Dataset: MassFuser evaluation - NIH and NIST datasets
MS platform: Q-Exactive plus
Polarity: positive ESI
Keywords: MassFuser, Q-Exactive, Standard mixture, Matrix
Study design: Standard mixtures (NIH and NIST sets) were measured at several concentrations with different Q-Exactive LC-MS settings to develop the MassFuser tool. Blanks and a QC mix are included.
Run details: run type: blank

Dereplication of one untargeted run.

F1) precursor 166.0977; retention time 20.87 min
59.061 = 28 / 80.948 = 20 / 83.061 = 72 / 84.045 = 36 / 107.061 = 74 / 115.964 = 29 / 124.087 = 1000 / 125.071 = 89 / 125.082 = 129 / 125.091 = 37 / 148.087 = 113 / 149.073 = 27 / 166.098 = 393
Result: Composition C8H12N3O+; not identified further.
Fragment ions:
m/z 166.098 C8H12N3O+ precursor
m/z 148.087 C8H10N3+ loss of H2O
m/z 125.071 C6H9N2O+ loss of C2H3N
m/z 124.087 C6H10N3+ loss of C2H2O
m/z 107.061 C6H7N2+ loss of C2H5NO
m/z 83.061 C4H7N2+ loss of C4H5NO

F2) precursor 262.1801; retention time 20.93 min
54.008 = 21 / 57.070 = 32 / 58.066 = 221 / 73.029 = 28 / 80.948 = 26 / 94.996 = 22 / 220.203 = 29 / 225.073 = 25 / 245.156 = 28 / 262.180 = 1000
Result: Composition C16H24NO2+; not identified further.
Fragment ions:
m/z 262.180 C16H24NO2+ precursor
m/z 245.156 C16H21O2+ loss of NH3
m/z 73.029 C3H5O2+
m/z 58.066 C3H8N+
m/z 57.070 C4H9+

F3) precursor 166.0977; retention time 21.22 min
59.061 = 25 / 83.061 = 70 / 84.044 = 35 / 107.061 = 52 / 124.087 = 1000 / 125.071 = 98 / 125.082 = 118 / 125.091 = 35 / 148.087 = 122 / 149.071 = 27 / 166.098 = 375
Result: Likely formula C8H11N3O ([M+H]+, ion C8H12N3O+).
Fragment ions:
m/z 166.098 C8H12N3O+ precursor
m/z 148.087 C8H10N3+ loss of H2O
m/z 125.071 C6H9N2O+ loss of C2H3N
m/z 124.087 C6H10N3+ loss of C2H2O
m/z 107.061 C6H7N2+ loss of C2H5NO
m/z 83.061 C4H7N2+ loss of C4H5NO
Ranked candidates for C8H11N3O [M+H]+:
N-(2,5-dimethylpyrimidin-4-yl)acetamide, CC(=O)Nc1nc(C)ncc1C (in silico): 0.09
CC(=O)Nc1cnc(C)nc1C (in silico): 0.04
CC(=O)Nc1nc(C)cnc1C (in silico): 0.04
other: 0.83
